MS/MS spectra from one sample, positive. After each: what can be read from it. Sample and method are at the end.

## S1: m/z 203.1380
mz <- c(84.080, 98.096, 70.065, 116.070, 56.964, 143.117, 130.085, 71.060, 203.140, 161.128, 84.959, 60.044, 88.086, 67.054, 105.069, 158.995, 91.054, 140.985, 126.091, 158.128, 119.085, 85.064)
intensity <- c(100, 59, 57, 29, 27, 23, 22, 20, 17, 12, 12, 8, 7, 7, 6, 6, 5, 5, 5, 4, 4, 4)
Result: Ion C9H19N2O3+, likely [M+H]+ of C9H18N2O3; structure open. RT = 1.6 min.
Candidates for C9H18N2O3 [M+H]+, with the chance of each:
N2-acetyl,N6-methyllysine, CNCCCCC(NC(C)=O)C(=O)O (0.41)
something else (0.59)

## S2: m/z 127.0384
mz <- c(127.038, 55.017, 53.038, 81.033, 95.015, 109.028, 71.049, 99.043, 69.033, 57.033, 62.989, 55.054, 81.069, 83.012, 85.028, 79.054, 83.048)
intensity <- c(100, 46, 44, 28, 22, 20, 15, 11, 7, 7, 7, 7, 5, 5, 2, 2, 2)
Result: Composition C6H7O3+; not identified further. RT = 1.6 min

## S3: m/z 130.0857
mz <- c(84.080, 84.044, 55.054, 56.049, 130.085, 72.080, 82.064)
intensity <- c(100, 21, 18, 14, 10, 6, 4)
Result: Composition C6H12NO2+; not identified further. May be an in-source fragment. RT = 1.6 min

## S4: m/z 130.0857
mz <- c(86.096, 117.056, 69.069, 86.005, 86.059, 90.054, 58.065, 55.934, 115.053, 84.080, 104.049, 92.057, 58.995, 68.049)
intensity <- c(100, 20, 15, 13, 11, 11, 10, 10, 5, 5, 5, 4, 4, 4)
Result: Composition C6H12NO2+; not identified further. May be an in-source fragment. RT = 1.6 min

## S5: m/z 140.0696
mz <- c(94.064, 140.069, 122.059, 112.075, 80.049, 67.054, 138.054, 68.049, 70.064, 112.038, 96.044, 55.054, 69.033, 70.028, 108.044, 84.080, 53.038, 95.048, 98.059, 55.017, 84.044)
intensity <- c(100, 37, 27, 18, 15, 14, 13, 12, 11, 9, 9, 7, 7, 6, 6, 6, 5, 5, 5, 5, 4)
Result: Composition C7H10NO2+; not identified further. RT = 1.6 min.
Candidates, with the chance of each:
deferiprone, Cc1c(O)c(=O)ccn1C as [M+H]+ (0.07)
5-(hydroxymethyl)-1-methylpyrrole-2-carbaldehyde, Cn1c(C=O)ccc1CO as [M+H]+ (0.06)
1,4-dimethylpyridin-1-ium-2,3-diol, Cc1cc[n+](C)c(O)c1O as [M+H]+ (0.03)
something else (0.84)

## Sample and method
Organism or sample type: Homo sapiens
Acquired on: Orbitrap Fusion Lumos
Study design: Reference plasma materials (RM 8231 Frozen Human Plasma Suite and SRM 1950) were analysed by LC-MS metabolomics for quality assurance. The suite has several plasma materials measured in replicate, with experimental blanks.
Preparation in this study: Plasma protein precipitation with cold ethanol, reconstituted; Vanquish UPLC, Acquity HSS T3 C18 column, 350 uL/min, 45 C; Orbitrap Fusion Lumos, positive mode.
Run details: group: suite 2 material A; material: plasma (NIST RM 8231 suite); extract: cold ethanol protein precipitation; method: C18 HSS T3, positive mode
Project: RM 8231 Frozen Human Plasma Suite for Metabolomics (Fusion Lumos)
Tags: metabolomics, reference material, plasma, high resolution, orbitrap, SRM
